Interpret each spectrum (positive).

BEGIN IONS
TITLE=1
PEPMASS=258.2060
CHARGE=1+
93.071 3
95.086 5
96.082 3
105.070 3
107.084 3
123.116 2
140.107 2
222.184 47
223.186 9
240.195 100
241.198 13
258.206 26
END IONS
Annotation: Likely formula C14H27NO3 ([M+H]+, ion C14H28NO3+). (p = 0.93). RT 3.0 min.
Assigned peaks: 258.206: C14H28NO3+ (precursor); 240.195: C14H26NO2+ loss of H2O; 222.184: C14H24NO+ loss of 2 H2O; 95.086: C7H11+
Chance of each structure for C14H27NO3 [M+H]+: CC1NC(CCCCCCCC(=O)O)CCC1O, p=0.12; not listed, p=0.88

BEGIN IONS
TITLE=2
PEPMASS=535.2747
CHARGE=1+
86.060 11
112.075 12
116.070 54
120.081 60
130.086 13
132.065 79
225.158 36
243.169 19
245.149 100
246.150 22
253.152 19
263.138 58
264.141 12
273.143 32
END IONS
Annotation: Likely formula C26H38N4O8 ([M+H]+, ion C26H39N4O8+). (p = 0.91). RT 3.5 min.
Assigned peaks: 273.143: C12H21N2O5+; 263.138: C14H19N2O3+; 253.152: C13H21N2O3+; 245.149: C11H21N2O4+; 243.169: C12H23N2O3+; 225.158: C12H21N2O2+; 132.065: C5H10NO3+; 130.086: C6H12NO2+; 120.081: C8H10N+; 116.070: C5H10NO2+; 112.075: C6H10NO+; 86.060: C4H8NO+

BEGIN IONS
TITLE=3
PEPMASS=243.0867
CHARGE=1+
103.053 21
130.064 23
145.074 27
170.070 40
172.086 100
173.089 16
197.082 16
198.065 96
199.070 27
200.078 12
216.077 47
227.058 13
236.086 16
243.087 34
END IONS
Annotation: Formula C12H10N4O2, ion [M+H]+. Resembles lumichrome (c1c(C)c(C)cc2nc3c(O)nc(O)nc3nc12) but not peak for peak; possibly an isomer. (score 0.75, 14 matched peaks). RT 3.5 min.
Assigned peaks: 243.087: C12H11N4O2+ (precursor); 216.077: C11H10N3O2+ loss of HCN; 198.065: C11H8N3O+ loss of CH3NO; 197.082: C11H9N4+ loss of CH2O2; 172.086: C10H10N3+ loss of C2HNO2; 170.070: C10H8N3+ loss of C2H3NO2; 130.064: C9H8N+; 103.053: C8H7+

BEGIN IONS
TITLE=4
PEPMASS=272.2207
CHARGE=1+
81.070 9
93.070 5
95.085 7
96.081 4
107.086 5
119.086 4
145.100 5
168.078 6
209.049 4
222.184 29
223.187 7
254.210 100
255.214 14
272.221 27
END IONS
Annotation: Likely formula C15H29NO3 ([M+H]+, ion C15H30NO3+). (p = 0.88). RT 3.6 min.
Assigned peaks: 272.221: C15H30NO3+ (precursor); 254.210: C15H28NO2+ loss of H2O; 222.184: C14H24NO+ loss of CH6O2; 145.100: C11H13+; 107.086: C8H11+; 96.081: C6H10N+; 95.085: C7H11+; 93.070: C7H9+; 81.070: C6H9+
Chance of each structure for C15H29NO3 [M+H]+: COC(=O)CCCCCCCC1CCC(O)C(C)N1, p=0.53; not listed, p=0.47

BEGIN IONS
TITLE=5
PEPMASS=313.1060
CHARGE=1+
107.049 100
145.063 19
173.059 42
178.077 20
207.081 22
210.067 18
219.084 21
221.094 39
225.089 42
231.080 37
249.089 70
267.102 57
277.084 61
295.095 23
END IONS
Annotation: Likely formula C18H16O5 ([M+H]+, ion C18H17O5+). (p = 0.88). RT 3.7 min.
Assigned peaks: 295.095: C18H15O4+ loss of H2O; 277.084: C18H13O3+ loss of 2 H2O; 267.102: C17H15O3+ loss of CH2O2; 249.089: C17H13O2+ loss of CH2O2 + H2O; 231.080: C17H11O+ loss of CH6O4; 225.089: C15H13O2+ loss of C3H4O3; 221.094: C16H13O+ loss of C2H4O4; 207.081: C15H11O+; 173.059: C11H9O2+; 145.063: C10H9O+; 107.049: C7H7O+

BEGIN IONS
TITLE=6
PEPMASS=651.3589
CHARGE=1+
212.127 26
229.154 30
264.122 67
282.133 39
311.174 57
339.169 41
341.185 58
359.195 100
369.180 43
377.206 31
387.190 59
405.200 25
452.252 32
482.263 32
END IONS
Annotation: Likely formula C32H50N4O10 ([M+H]+, ion C32H51N4O10+). (p = 0.94). RT 3.8 min.
Assigned peaks: 387.190: C21H27N2O5+; 377.206: C20H29N2O5+; 369.180: C21H25N2O4+; 359.195: C20H27N2O4+; 341.185: C20H25N2O3+; 339.169: C20H23N2O3+; 311.174: C19H23N2O2+; 282.133: C14H20NO5+; 264.122: C14H18NO4+; 229.154: C11H21N2O3+; 212.127: C11H18NO3+
Chance of each structure for C32H50N4O10 [M+H]+: CC(C)CC(NC(=O)C(Cc1ccccc1)NCC(=O)C(O)C(O)C(O)CO)C(=O)NC(CC(C)C)C(=O)N1CCCC1C(=O)O (in silico), p=0.18; not listed, p=0.82

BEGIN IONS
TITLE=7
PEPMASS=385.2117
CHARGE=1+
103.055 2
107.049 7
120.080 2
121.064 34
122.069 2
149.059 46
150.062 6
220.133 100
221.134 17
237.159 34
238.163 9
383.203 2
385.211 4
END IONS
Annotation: The ion is C22H29N2O4+. (p = 0.99). RT 3.8 min.
Assigned peaks: 385.211: C22H29N2O4+ (precursor); 237.159: C13H21N2O2+; 220.133: C13H18NO2+; 149.059: C9H9O2+; 121.064: C8H9O+; 107.049: C7H7O+

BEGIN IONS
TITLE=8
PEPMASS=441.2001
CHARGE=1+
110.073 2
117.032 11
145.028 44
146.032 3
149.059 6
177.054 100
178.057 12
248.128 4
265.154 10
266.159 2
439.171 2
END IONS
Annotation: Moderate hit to Diferuloyl putrescine, COc1cc(C=CC(=O)NCCCCNC(=O)C=Cc2ccc(O)c(OC)c2)ccc1O; C24H28N2O6 as [M+H]+. The formula is firmer than the structure. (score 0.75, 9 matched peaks). RT 4.0 min.
Assigned peaks: 265.154: C14H21N2O3+; 248.128: C14H18NO3+; 177.054: C10H9O3+; 149.059: C9H9O2+; 145.028: C9H5O2+; 117.032: C8H5O+

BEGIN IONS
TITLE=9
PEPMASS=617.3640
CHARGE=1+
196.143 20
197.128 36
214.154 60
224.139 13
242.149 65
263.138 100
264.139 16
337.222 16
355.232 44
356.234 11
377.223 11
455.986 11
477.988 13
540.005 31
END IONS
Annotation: Likely formula C31H48N6O7 ([M+H]+, ion C31H49N6O7+). (p = 0.96). RT 4.1 min.
Assigned peaks: 355.232: C17H31N4O4+; 263.138: C14H19N2O3+; 242.149: C11H20N3O3+; 224.139: C11H18N3O2+; 214.154: C10H20N3O2+; 197.128: C10H17N2O2+

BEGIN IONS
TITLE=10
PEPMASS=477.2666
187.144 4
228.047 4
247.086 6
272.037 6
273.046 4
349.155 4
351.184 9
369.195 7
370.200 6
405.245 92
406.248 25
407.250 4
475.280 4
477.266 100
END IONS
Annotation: No confident match or formula. RT 4.1 min.

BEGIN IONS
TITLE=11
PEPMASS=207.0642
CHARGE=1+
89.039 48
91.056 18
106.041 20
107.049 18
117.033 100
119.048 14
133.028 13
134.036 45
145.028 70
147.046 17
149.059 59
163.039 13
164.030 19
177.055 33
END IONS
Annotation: The ion is C11H11O4+. (p = 0.99). RT 4.2 min.
Assigned peaks: 177.055: C10H9O3+ loss of CH2O; 163.039: C9H7O3+ loss of C2H4O; 149.059: C9H9O2+ loss of C2H2O2; 145.028: C9H5O2+ loss of C2H6O2; 133.028: C8H5O2+ loss of C3H6O2; 119.048: C8H7O+ loss of C3H4O3; 117.033: C8H5O+ loss of C3H6O3; 107.049: C7H7O+; 89.039: C7H5+

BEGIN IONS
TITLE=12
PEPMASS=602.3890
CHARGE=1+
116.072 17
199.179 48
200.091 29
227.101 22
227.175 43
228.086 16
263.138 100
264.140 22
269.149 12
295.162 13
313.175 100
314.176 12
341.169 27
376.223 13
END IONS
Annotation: Likely formula C32H51N5O6 ([M+H]+, ion C32H52N5O6+). Class: Polypeptides. (p = 0.93). RT 4.4 min.
Assigned peaks: 376.223: C20H30N3O4+; 341.169: C16H25N2O6+; 313.175: C15H25N2O5+; 269.149: C13H21N2O4+; 263.138: C14H19N2O3+; 227.175: C12H23N2O2+; 227.101: C10H15N2O4+; 199.179: C11H23N2O+

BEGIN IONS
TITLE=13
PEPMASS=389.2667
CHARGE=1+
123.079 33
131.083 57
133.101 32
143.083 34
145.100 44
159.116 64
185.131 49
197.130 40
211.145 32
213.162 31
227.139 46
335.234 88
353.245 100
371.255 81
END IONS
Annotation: The ion is C24H37O4+. (p = 1.00). RT 4.6 min.
Assigned peaks: 371.255: C24H35O3+ loss of H2O; 353.245: C24H33O2+ loss of 2 H2O; 335.234: C24H31O+ loss of 3 H2O; 213.162: C16H21+; 185.131: C14H17+; 159.116: C12H15+; 145.100: C11H13+; 133.101: C10H13+; 123.079: C8H11O+

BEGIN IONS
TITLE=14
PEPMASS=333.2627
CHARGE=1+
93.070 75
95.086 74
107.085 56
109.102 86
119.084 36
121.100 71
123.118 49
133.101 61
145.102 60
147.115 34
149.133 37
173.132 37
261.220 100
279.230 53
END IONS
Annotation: Likely formula C18H36O5 ([M+H]+, ion C18H37O5+). (p = 0.93). RT 4.7 min.
Assigned peaks: 279.230: C18H31O2+ loss of 3 H2O; 261.220: C18H29O+ loss of H8O4; 173.132: C13H17+; 149.133: C11H17+; 147.115: C11H15+; 145.102: C11H13+; 133.101: C10H13+; 121.100: C9H13+; 119.084: C9H11+; 109.102: C8H13+; 107.085: C8H11+; 95.086: C7H11+; 93.070: C7H9+

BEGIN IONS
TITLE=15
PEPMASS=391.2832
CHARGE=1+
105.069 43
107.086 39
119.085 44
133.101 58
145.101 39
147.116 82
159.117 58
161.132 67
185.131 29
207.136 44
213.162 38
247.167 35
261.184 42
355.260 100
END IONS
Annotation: Likely formula C24H38O4 ([M+H]+, ion C24H39O4+). (p = 0.77). RT 4.7 min.
Assigned peaks: 355.260: C24H35O2+ loss of 2 H2O; 261.184: C17H25O2+; 247.167: C16H23O2+; 213.162: C16H21+; 207.136: C13H19O2+; 185.131: C14H17+; 161.132: C12H17+; 159.117: C12H15+; 147.116: C11H15+; 145.101: C11H13+; 133.101: C10H13+; 119.085: C9H11+; 107.086: C8H11+; 105.069: C8H9+
Chance of each structure: CC(CCC(=O)O)C1CCC2C3CC(=O)C4CC(O)CCC4(C)C3CCC12C as [M+H]+, p=0.16; 3beta,7beta-Dihydroxychol-5-en-24-oic Acid, CC(CCC(=O)O)C1CCC2C3C(O)C=C4CC(O)CCC4(C)C3CCC12C as [M+H]+, p=0.06; Muricholic acid, CC(CCC(=O)O)C1CCC2C3C(O)C(O)C4CC(O)CCC4(C)C3CCC12C as [M+H-H2O]+, p=0.04; 12alpha-hydroxy-3-oxo-5beta-cholan-24-oate, CC(CCC(=O)O)C1CCC2C3CCC4CC(=O)CCC4(C)C3CC(O)C12C as [M+H]+, p=0.04; not listed, p=0.70

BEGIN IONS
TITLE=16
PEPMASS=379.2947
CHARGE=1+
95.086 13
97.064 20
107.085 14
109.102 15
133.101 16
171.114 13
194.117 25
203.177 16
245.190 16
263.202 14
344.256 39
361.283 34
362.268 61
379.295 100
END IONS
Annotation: The ion is C22H39N2O3+. (p = 0.94). RT 4.8 min.
Assigned peaks: 379.295: C22H39N2O3+ (precursor); 362.268: C22H36NO3+ loss of NH3; 361.283: C22H37N2O2+ loss of H2O; 344.256: C22H34NO2+ loss of H2O + NH3; 245.190: C17H25O+; 194.117: C11H16NO2+; 133.101: C10H13+; 107.085: C8H11+; 97.064: C6H9O+; 95.086: C7H11+

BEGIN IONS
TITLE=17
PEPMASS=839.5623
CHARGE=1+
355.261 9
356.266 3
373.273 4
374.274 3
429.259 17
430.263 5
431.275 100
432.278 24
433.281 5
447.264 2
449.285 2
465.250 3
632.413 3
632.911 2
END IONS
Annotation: The ion is C48H80NaO10+. (p = 1.00). RT 4.9 min.

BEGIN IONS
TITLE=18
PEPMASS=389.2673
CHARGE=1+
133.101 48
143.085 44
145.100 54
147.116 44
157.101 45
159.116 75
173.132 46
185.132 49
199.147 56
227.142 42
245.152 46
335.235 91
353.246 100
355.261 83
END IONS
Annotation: The ion is C24H37O4+. Class: Steroids and steroid derivatives. (p = 1.00). RT 4.9 min.
Assigned peaks: 353.246: C24H33O2+ loss of 2 H2O; 335.235: C24H31O+ loss of 3 H2O; 245.152: C16H21O2+; 227.142: C16H19O+; 199.147: C15H19+; 185.132: C14H17+; 173.132: C13H17+; 159.116: C12H15+; 157.101: C12H13+; 147.116: C11H15+; 145.100: C11H13+; 143.085: C11H11+; 133.101: C10H13+

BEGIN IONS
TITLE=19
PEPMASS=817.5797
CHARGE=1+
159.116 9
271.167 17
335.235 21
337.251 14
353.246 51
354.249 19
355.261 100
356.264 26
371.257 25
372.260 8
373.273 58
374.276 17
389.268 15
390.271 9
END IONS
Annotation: The ion is C48H81O10+. (p = 1.00). RT 4.9 min.
Assigned peaks: 389.268: C24H37O4+; 373.273: C24H37O3+; 371.257: C24H35O3+; 355.261: C24H35O2+; 353.246: C24H33O2+; 337.251: C24H33O+; 335.235: C24H31O+; 271.167: C18H23O2+; 159.116: C12H15+
Chance of each structure for C24H40O5 [2M+H]+: Muricholic acid, CC(CCC(=O)O)C1CCC2C3C(O)C(O)C4CC(O)CCC4(C)C3CCC12C, p=0.30; 3beta,5alpha,6beta-Trihydroxycholan-24-oic Acid, CC(CCC(=O)O)C1CCC2C3CC(O)C4(O)CC(O)CCC4(C)C3CCC12C, p=0.04; 1beta,3alpha,7alpha-Trihydroxy-5beta-cholan-24-oic Acid, CC(CCC(=O)O)C1CCC2C3C(O)CC4CC(O)CC(O)C4(C)C3CCC12C, p=0.03; not listed, p=0.63

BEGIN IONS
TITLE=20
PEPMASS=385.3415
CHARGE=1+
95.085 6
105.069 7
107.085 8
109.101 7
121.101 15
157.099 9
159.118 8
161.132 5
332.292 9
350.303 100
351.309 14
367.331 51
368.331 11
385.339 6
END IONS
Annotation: Best ion formula, uncertain: C22H45N2O3+. (p = 0.69). RT 5.2 min.
Assigned peaks: 385.339: C22H45N2O3+ (precursor); 367.331: C22H43N2O2+ loss of H2O; 350.303: C22H40NO2+ loss of H2O + NH3; 332.292: C22H38NO+ loss of 2 H2O + NH3; 161.132: C12H17+; 159.118: C12H15+; 121.101: C9H13+; 109.101: C8H13+; 107.085: C8H11+; 105.069: C8H9+; 95.085: C7H11+

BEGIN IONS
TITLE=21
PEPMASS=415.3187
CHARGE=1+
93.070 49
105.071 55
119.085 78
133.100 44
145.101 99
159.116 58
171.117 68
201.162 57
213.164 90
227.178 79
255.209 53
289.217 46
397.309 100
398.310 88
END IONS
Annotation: The ion is C27H43O3+. (p = 1.00). RT 5.3 min.
Assigned peaks: 397.309: C27H41O2+ loss of H2O; 289.217: C19H29O2+; 255.209: C19H27+; 227.178: C17H23+; 213.164: C16H21+; 201.162: C15H21+; 171.117: C13H15+; 159.116: C12H15+; 145.101: C11H13+; 133.100: C10H13+; 119.085: C9H11+; 105.071: C8H9+; 93.070: C7H9+

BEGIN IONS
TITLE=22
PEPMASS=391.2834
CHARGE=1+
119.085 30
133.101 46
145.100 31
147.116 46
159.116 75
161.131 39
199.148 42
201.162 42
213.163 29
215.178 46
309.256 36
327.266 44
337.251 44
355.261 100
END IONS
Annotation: Likely formula C24H38O4 ([M+H]+, ion C24H39O4+). Class: Steroids and steroid derivatives. (p = 0.78). RT 5.5 min.
Assigned peaks: 355.261: C24H35O2+ loss of 2 H2O; 337.251: C24H33O+ loss of 3 H2O; 327.266: C23H35O+ loss of CH2O2 + H2O; 309.256: C23H33+ loss of CH6O4; 215.178: C16H23+; 213.163: C16H21+; 201.162: C15H21+; 199.148: C15H19+; 161.131: C12H17+; 159.116: C12H15+; 147.116: C11H15+; 145.100: C11H13+; 133.101: C10H13+; 119.085: C9H11+
Chance of each structure for C24H38O4 [M+H]+: CC(CCC(=O)O)C1CCC2C3CC(=O)C4CC(O)CCC4(C)C3CCC12C, p=0.09; 3beta,7beta-Dihydroxychol-5-en-24-oic Acid, CC(CCC(=O)O)C1CCC2C3C(O)C=C4CC(O)CCC4(C)C3CCC12C, p=0.05; not listed, p=0.86

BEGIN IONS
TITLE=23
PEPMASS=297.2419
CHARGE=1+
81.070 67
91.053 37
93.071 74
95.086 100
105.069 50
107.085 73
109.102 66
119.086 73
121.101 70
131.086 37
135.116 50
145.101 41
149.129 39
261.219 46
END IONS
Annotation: The ion is C18H33O3+. (p = 0.99). RT 5.6 min.
Assigned peaks: 261.219: C18H29O+ loss of 2 H2O; 145.101: C11H13+; 135.116: C10H15+; 131.086: C10H11+; 121.101: C9H13+; 119.086: C9H11+; 109.102: C8H13+; 107.085: C8H11+; 105.069: C8H9+; 95.086: C7H11+; 93.071: C7H9+; 91.053: C7H7+; 81.070: C6H9+

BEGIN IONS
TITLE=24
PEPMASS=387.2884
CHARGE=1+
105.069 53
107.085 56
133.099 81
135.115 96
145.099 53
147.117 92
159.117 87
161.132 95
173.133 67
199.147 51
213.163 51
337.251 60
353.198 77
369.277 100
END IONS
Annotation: The ion is C25H39O3+. Class: Steroids and steroid derivatives. (p = 0.98). RT 5.6 min.
Assigned peaks: 369.277: C25H37O2+ loss of H2O; 337.251: C24H33O+ loss of CH6O2; 213.163: C16H21+; 199.147: C15H19+; 173.133: C13H17+; 161.132: C12H17+; 159.117: C12H15+; 147.117: C11H15+; 145.099: C11H13+; 135.115: C10H15+; 133.099: C10H13+; 107.085: C8H11+; 105.069: C8H9+

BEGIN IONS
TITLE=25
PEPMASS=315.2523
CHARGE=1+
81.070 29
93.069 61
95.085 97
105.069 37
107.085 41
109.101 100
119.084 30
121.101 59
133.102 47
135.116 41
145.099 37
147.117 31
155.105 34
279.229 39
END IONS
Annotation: Likely formula C18H34O4 ([M+H]+, ion C18H35O4+). (p = 0.83). RT 5.7 min.
Assigned peaks: 279.229: C18H31O2+ loss of 2 H2O; 155.105: C9H15O2+; 147.117: C11H15+; 145.099: C11H13+; 135.116: C10H15+; 133.102: C10H13+; 121.101: C9H13+; 119.084: C9H11+; 109.101: C8H13+; 107.085: C8H11+; 105.069: C8H9+; 95.085: C7H11+; 93.069: C7H9+; 81.070: C6H9+
Chance of each structure for C18H34O4 [M+H]+: 18-hydroxy-(9,10)-epoxy-octadecanoate, O=C(O)CCCCCCCC1OC1CCCCCCCCO, p=0.11; not listed, p=0.89

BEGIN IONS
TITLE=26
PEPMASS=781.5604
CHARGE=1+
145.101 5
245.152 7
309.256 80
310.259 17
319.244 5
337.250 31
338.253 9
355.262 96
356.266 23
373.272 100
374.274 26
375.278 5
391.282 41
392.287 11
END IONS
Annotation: The ion is C48H77O8+. (p = 1.00). RT 5.7 min.
Assigned peaks: 391.282: C24H39O4+; 373.272: C24H37O3+; 355.262: C24H35O2+; 337.250: C24H33O+; 319.244: C17H35O5+; 309.256: C23H33+; 245.152: C16H21O2+; 145.101: C11H13+

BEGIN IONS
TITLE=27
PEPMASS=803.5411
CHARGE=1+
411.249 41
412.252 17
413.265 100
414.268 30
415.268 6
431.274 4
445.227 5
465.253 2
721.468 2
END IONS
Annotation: The ion is C48H76NaO8+. (p = 1.00). RT 5.8 min.

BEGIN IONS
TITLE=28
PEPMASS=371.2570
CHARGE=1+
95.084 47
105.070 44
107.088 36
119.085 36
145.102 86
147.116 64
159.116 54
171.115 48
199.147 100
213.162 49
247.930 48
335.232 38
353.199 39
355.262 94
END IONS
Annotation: The ion is C24H35O3+. (p = 1.00). RT 5.8 min.
Assigned peaks: 213.162: C16H21+; 199.147: C15H19+; 171.115: C13H15+; 159.116: C12H15+; 147.116: C11H15+; 145.102: C11H13+; 119.085: C9H11+; 105.070: C8H9+; 95.084: C7H11+
Chance of each structure for C24H36O4 [M+H-H2O]+: 3,12-Diketocholanic acid, CC(CCC(=O)O)C1CCC2C3CCC4CC(=O)CCC4(C)C3CC(=O)C12C, p=0.30; not listed, p=0.70

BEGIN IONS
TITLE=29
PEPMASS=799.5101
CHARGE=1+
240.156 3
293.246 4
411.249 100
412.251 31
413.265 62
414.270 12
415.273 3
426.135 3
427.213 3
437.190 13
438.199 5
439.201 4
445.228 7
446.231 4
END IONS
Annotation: The ion is C48H72NaO8+. Class: Steroids and steroid derivatives. (p = 1.00). RT 5.8 min.

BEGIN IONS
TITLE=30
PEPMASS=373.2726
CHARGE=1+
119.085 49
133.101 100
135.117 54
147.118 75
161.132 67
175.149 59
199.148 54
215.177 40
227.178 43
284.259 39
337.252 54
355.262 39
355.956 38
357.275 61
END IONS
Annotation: The ion is C24H37O3+. (p = 0.96). RT 6.0 min.
Assigned peaks: 355.262: C24H35O2+ loss of H2O; 337.252: C24H33O+ loss of 2 H2O; 227.178: C17H23+; 215.177: C16H23+; 199.148: C15H19+; 161.132: C12H17+; 135.117: C10H15+; 133.101: C10H13+; 119.085: C9H11+
Chance of each structure: CC(CCC(=O)O)C1CCC2C3C(=O)CC4CC=CCC4(C)C3CCC12C as [M+H]+ (in silico), p=0.08; CC(CCC(=O)O)C1CCC2C3CC(=O)C4CC(O)CCC4(C)C3CCC12C as [M+H-H2O]+, p=0.04; 3a,7k-chenodeoxy-cholic-acid, CC(CCC(=O)O)C1CCC2C3C(=O)CC4CC(O)CCC4(C)C3CCC12C as [M+H-H2O]+, p=0.03; not listed, p=0.85

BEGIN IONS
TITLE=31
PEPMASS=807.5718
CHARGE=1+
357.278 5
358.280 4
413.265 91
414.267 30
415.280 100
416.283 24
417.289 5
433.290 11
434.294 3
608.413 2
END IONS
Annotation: The ion is C48H80NaO8+. (p = 1.00). RT 6.1 min.
Assigned peaks: 357.278: C24H37O2+

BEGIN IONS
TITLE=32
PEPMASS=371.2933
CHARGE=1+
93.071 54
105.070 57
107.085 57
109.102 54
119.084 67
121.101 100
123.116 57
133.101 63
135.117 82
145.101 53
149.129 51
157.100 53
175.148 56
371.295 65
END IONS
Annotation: The ion is C25H39O2+. Class: Steroids and steroid derivatives. (p = 1.00). RT 6.4 min.
Assigned peaks: 371.295: C25H39O2+ (precursor); 175.148: C13H19+; 157.100: C12H13+; 145.101: C11H13+; 135.117: C10H15+; 133.101: C10H13+; 123.116: C9H15+; 121.101: C9H13+; 119.084: C9H11+; 109.102: C8H13+; 107.085: C8H11+; 105.070: C8H9+

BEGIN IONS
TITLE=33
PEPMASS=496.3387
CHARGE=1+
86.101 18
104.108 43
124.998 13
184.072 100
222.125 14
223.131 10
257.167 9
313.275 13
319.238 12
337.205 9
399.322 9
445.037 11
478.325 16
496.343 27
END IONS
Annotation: Level 3: LPC 16:0 | C24H50NO7P | [M+H]+. RT 6.5 min.
Assigned peaks: 496.343: C24H51NO7P+ (precursor); 478.325: C24H49NO6P+ loss of H2O; 319.238: C17H36O3P+; 223.131: C13H19O3+; 184.072: C5H15NO4P+; 124.998: C2H6O4P+; 104.108: C5H14NO+

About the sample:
Sample origin: Mus musculus
Instrument: maXis
Study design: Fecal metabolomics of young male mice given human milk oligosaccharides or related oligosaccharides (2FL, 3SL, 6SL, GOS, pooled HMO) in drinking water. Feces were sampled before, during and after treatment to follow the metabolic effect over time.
Run details: material: feces; treatment stage: Treatment; method: C18 reverse phase, positive ESI LC-MS/MS; time: day of treatment: d5; treatment: 3SL in drinking water
Tags: Metabolomics
